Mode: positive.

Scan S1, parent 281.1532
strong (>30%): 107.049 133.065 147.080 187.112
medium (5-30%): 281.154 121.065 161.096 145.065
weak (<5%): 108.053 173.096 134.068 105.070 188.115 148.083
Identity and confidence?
The ion is C19H21O2+. Confidence 0.98. Retention time: 3.7 min.
Fragment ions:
- 107.049: C7H7O+
- 121.065: C8H9O+
- 133.065: C9H9O+
- 145.065: C10H9O+
- 147.080: C10H11O+
- 161.096: C11H13O+
- 187.112: C13H15O+ (loss of C6H6O)
- 281.154: C19H21O2+ precursor

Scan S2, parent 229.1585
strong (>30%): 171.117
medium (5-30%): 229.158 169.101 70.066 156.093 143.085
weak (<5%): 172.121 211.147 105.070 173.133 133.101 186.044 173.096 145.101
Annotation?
Formula only (level 4): ion C16H21O+; adduct uncertain. Retention time: 3.5 min.
Fragment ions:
- 143.085: C11H11+ (loss of C5H10O)
- 169.101: C13H13+ (loss of C3H8O)
- 171.117: C13H15+ (loss of C3H6O)
- 211.147: C16H19+ (loss of H2O)
- 229.158: C16H21O+ precursor

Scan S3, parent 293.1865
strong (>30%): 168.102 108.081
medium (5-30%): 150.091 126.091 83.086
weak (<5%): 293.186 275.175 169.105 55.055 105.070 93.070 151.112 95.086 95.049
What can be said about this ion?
The ion is C16H25N2O3+. Confidence 0.98. Retention time: 3.6 min.
Fragment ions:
- 83.086: C6H11+
- 108.081: C7H10N+
- 126.091: C7H12NO+
- 150.091: C9H12NO+
- 168.102: C9H14NO2+
- 275.175: C16H23N2O2+ (loss of H2O)
- 293.186: C16H25N2O3+ precursor

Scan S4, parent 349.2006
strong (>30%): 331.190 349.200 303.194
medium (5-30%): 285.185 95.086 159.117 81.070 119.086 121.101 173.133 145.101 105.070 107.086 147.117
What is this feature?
C20H29O5+; most likely C20H28O5 as [M+H]+. No structure assigned. Confidence 0.91. Retention time: 3.5 min.
Fragment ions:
- 81.070: C6H9+
- 95.086: C7H11+
- 105.070: C8H9+
- 107.086: C8H11+
- 119.086: C9H11+
- 121.101: C9H13+
- 145.101: C11H13+
- 147.117: C11H15+
- 159.117: C12H15+
- 173.133: C13H17+
- 285.185: C19H25O2+ (loss of CH2O2 + H2O)
- 331.190: C20H27O4+ (loss of H2O)
- 349.200: C20H29O5+ precursor

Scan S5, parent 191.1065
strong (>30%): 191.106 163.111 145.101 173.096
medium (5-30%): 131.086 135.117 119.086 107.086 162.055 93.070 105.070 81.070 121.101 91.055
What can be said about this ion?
The ion is C12H15O2+. Confidence 1.00. Retention time: 3.5 min.
Possible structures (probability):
- CCC=Cc1oc(O)c2c1CCC=C2 as [M+H]+ (0.09)
- O=C1CC2CCC(=O)C2CC=CCCO1 as [M+H-H2O]+ (0.05)
- O=C(O)CCCCCCC1=CC=CC1=O as [M+H-H2O]+ (in silico) (0.04)
- something else (0.82)
Fragment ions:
- 81.070: C6H9+
- 91.055: C7H7+
- 93.070: C7H9+ (loss of C5H6O2)
- 105.070: C8H9+ (loss of C4H6O2)
- 107.086: C8H11+ (loss of C4H4O2)
- 119.086: C9H11+ (loss of C3H4O2)
- 121.101: C9H13+ (loss of C3H2O2)
- 131.086: C10H11+ (loss of C2H4O2)
- 135.117: C10H15+ (loss of C2O2)
- 145.101: C11H13+ (loss of CH2O2)
- 163.111: C11H15O+ (loss of CO)
- 173.096: C12H13O+ (loss of H2O)
- 191.106: C12H15O2+ precursor

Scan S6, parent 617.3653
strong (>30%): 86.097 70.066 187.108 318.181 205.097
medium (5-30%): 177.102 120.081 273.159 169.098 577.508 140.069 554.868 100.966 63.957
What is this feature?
C31H49N6O7+; most likely C31H48N6O7 as [M+H]+. No structure assigned. Confidence 0.94. Retention time: 3.6 min.
Fragment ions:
- 70.066: C4H8N+
- 86.097: C5H12N+
- 120.081: C8H10N+
- 169.098: C8H13N2O2+
- 177.102: C10H13N2O+
- 187.108: C8H15N2O3+
- 205.097: C11H13N2O2+
- 273.159: C16H21N2O2+
- 318.181: C17H24N3O3+

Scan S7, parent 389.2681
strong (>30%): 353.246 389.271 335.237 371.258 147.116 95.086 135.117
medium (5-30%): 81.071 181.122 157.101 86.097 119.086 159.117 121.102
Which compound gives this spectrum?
Precursor ion composition C24H37O4+; no structure assigned. Retention time: 3.4 min.
Fragment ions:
- 81.071: C6H9+
- 95.086: C7H11+
- 119.086: C9H11+
- 121.102: C9H13+
- 135.117: C10H15+
- 147.116: C11H15+
- 157.101: C12H13+
- 159.117: C12H15+
- 181.122: C11H17O2+
- 335.237: C24H31O+ (loss of 3 H2O)
- 353.246: C24H33O2+ (loss of 2 H2O)
- 371.258: C24H35O3+ (loss of H2O)
- 389.271: C24H37O4+ precursor

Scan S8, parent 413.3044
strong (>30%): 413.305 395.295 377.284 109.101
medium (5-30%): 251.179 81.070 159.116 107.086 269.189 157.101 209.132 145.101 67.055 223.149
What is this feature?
Level 3: related to the [M+H-2H2O]+ ion of 5beta-Bufol, CC(CCCC(C)(O)CO)C1CCC2C3C(O)CC4CC(O)CCC4(C)C3CC(O)C12C, with -H4 (-4.0313 Da). That gives C27H41O3+. Treat the relationship as a lead only. Retention time: 3.4 min.
Fragment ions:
- 107.086: C8H11+
- 109.101: C8H13+
- 145.101: C11H13+
- 157.101: C12H13+
- 159.116: C12H15+
- 209.132: C16H17+
- 223.149: C17H19+
- 251.179: C19H23+
- 377.284: C27H37O+ (loss of 2 H2O)
- 395.295: C27H39O2+ (loss of H2O)
- 413.305: C27H41O3+ precursor

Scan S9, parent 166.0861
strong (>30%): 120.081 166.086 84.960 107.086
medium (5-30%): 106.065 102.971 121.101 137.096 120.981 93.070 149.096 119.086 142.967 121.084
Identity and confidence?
The ion is C9H12NO2+. Confidence 1.00. Retention time: 3.5 min.
Possible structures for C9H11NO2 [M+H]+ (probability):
- Phenylalanine, NC(Cc1ccccc1)C(=O)O (0.04)
- 3-(7-oxooxepan-2-yl)prop-2-enenitrile, N#CC=CC1CCCCC(=O)O1 (0.04)
- 2-(4-methylanilino)acetic acid, Cc1ccc(NCC(=O)O)cc1 (0.03)
- something else (0.89)
Fragment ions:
- 93.070: C7H9+ (loss of C2H3NO2)
- 106.065: C7H8N+ (loss of C2H4O2)
- 107.086: C8H11+ (loss of CHNO2)
- 120.081: C8H10N+ (loss of CH2O2)
- 166.086: C9H12NO2+ precursor

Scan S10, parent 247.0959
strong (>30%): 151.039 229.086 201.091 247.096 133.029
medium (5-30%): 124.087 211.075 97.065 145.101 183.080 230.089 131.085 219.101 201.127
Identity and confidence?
The ion is C14H15O4+. Confidence 1.00. Retention time: 3.6 min.
Fragment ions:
- 97.065: C6H9O+
- 131.085: C10H11+
- 133.029: C8H5O2+
- 145.101: C11H13+
- 151.039: C8H7O3+ (loss of C6H8O)
- 183.080: C13H11O+ (loss of CH2O2 + H2O)
- 201.091: C13H13O2+ (loss of CH2O2)
- 211.075: C14H11O2+ (loss of 2 H2O)
- 229.086: C14H13O3+ (loss of H2O)
- 247.096: C14H15O4+ precursor

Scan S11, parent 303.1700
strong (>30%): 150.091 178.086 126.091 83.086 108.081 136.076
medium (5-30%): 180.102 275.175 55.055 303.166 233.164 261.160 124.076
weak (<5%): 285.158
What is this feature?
The ion is C17H23N2O3+. Confidence 0.99. Retention time: 3.7 min.
Fragment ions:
- 55.055: C4H7+
- 83.086: C6H11+
- 108.081: C7H10N+
- 124.076: C7H10NO+
- 126.091: C7H12NO+
- 136.076: C8H10NO+
- 150.091: C9H12NO+
- 178.086: C10H12NO2+
- 180.102: C10H14NO2+
- 233.164: C14H21N2O+ (loss of C3H2O2)
- 261.160: C15H21N2O2+ (loss of C2H2O)
- 275.175: C16H23N2O2+ (loss of CO)

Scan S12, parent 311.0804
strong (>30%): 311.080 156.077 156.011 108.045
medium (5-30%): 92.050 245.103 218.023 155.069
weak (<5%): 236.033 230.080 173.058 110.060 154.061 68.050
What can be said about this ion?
[M+H]+ of Sulfadimethoxine (C12H14N4O4S); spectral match. COc1cc(NS(=O)(=O)c2ccc(N)cc2)nc(OC)n1 Could also be Sulfadoxine (COc1ncnc(NS(=O)(=O)c2ccc(N)cc2)c1OC). Retention time: 3.6 min.
Fragment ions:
- 92.050: C6H6N+
- 108.045: C6H6NO+
- 110.060: C6H8NO+
- 154.061: C6H8N3O2+
- 156.011: C6H6NO2S+
- 156.077: C6H10N3O2+
- 218.023: C6H8N3O4S+ (loss of C6H7N)
- 245.103: C12H13N4O2+ (loss of H2O2S)
- 311.080: C12H15N4O4S+ precursor

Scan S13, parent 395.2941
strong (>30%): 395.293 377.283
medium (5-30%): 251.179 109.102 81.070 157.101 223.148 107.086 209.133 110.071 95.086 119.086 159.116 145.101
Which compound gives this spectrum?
The ion is C27H39O2+. Likely class: Steroids and steroid derivatives. Confidence 0.99. Retention time: 3.4 min.
Fragment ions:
- 81.070: C6H9+
- 95.086: C7H11+
- 107.086: C8H11+
- 109.102: C8H13+
- 119.086: C9H11+
- 145.101: C11H13+
- 157.101: C12H13+
- 159.116: C12H15+
- 209.133: C16H17+
- 223.148: C17H19+
- 251.179: C19H23+
- 377.283: C27H37O+ (loss of H2O)
- 395.293: C27H39O2+ precursor

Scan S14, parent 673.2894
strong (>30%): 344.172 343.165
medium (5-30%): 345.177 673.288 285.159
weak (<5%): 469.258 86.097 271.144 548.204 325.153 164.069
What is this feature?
Unassigned. Retention time: 3.4 min.

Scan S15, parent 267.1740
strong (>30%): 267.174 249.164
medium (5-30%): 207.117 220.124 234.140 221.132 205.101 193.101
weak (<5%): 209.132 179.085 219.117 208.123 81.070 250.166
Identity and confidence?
The ion is C19H23O+. Confidence 0.99. Retention time: 3.5 min.
Fragment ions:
- 81.070: C6H9+
- 179.085: C14H11+ (loss of C5H12O)
- 193.101: C15H13+ (loss of C4H10O)
- 205.101: C16H13+ (loss of C3H10O)
- 207.117: C16H15+ (loss of C3H8O)
- 209.132: C16H17+ (loss of C3H6O)
- 219.117: C17H15+ (loss of C2H8O)
- 220.124: C17H16+•
- 221.132: C17H17+ (loss of C2H6O)
- 234.140: C18H18+•
- 249.164: C19H21+ (loss of H2O)
- 267.174: C19H23O+ precursor

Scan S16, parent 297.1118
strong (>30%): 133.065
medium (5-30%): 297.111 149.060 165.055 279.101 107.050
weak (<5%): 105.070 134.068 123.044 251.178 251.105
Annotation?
Level 3: related to the [M+H-H2O]+ ion of Enterolactone, O=C1OCC(Cc2cccc(O)c2)C1Cc1cccc(O)c1, with +O (+15.9949 Da). That gives C18H17O4+. Probably an extra oxygen (hydroxylated or oxidized form); the site is not known. The formula is firmer than the structure. Retention time: 3.6 min.
Fragment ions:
- 105.070: C8H9+
- 107.050: C7H7O+
- 123.044: C7H7O2+
- 133.065: C9H9O+
- 149.060: C9H9O2+
- 165.055: C9H9O3+
- 279.101: C18H15O3+ (loss of H2O)
- 297.111: C18H17O4+ precursor

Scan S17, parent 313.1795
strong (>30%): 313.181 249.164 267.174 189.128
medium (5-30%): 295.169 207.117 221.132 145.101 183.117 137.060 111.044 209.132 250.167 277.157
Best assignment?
The ion is C20H25O3+. Confidence 1.00. Retention time: 3.5 min.
Fragment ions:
- 111.044: C6H7O2+
- 137.060: C8H9O2+
- 145.101: C11H13+
- 183.117: C14H15+
- 189.128: C13H17O+
- 207.117: C16H15+
- 209.132: C16H17+
- 221.132: C17H17+ (loss of C3H8O3)
- 249.164: C19H21+ (loss of CH2O2 + H2O)
- 267.174: C19H23O+ (loss of CH2O2)
- 295.169: C20H23O2+ (loss of H2O)
- 313.181: C20H25O3+ precursor

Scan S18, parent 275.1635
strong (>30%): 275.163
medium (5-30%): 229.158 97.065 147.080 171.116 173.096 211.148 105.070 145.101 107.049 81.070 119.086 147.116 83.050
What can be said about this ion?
The ion is C17H23O3+. Confidence 1.00. Retention time: 3.4 min.
Fragment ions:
- 81.070: C6H9+
- 83.050: C5H7O+
- 97.065: C6H9O+
- 105.070: C8H9+
- 107.049: C7H7O+
- 119.086: C9H11+
- 145.101: C11H13+
- 147.080: C10H11O+
- 147.116: C11H15+
- 171.116: C13H15+
- 173.096: C12H13O+
- 211.148: C16H19+ (loss of CH2O2 + H2O)
- 229.158: C16H21O+ (loss of CH2O2)
- 275.163: C17H23O3+ precursor

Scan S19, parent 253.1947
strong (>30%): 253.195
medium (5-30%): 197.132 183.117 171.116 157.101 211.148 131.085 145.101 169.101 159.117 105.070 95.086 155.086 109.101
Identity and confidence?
The ion is C19H25+. Confidence 1.00. Retention time: 3.6 min.
Fragment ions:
- 95.086: C7H11+
- 105.070: C8H9+
- 109.101: C8H13+
- 131.085: C10H11+
- 145.101: C11H13+
- 155.086: C12H11+ (loss of C7H14)
- 157.101: C12H13+ (loss of C7H12)
- 159.117: C12H15+ (loss of C7H10)
- 169.101: C13H13+ (loss of C6H12)
- 171.116: C13H15+ (loss of C6H10)
- 183.117: C14H15+ (loss of C5H10)
- 197.132: C15H17+ (loss of C4H8)
- 211.148: C16H19+ (loss of C3H6)
- 253.195: C19H25+ precursor

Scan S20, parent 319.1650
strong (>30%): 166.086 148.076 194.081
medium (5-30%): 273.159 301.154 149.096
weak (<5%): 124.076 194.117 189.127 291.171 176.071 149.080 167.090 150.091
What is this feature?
C17H23N2O4+; most likely C17H22N2O4 as [M+H]+. No structure assigned. Confidence 0.95. Retention time: 3.6 min.
Fragment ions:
- 124.076: C7H10NO+
- 148.076: C9H10NO+
- 149.096: C10H13O+
- 166.086: C9H12NO2+
- 176.071: C10H10NO2+
- 189.127: C13H17O+
- 194.081: C10H12NO3+
- 194.117: C11H16NO2+
- 273.159: C16H21N2O2+ (loss of CH2O2)
- 291.171: C16H23N2O3+ (loss of CO)
- 301.154: C17H21N2O3+ (loss of H2O)

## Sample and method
Organism or sample type: Rattus norvegicus
MS platform: Q Exactive
Preparation in this study: Feces extracted in 50% methanol with bead homogenization, lyophilized, resuspended in 50% MeOH with sulfadimethoxine. Plasma extracted in 80% methanol. Vanquish UHPLC, Kinetex C18 column, Q Exactive, positive mode.
Time: time point 2
Method: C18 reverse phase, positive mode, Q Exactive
Latitude and longitude as deposited: 42.06 N, 87.67 W
Treatment: prebiotic diet (GOS and polydextrose)
Material: feces
Extract: methanol-water methanol-water (1:1)
Strain: Sprague Dawley
Dataset: ONR Primary - Stool and Plasma
Repository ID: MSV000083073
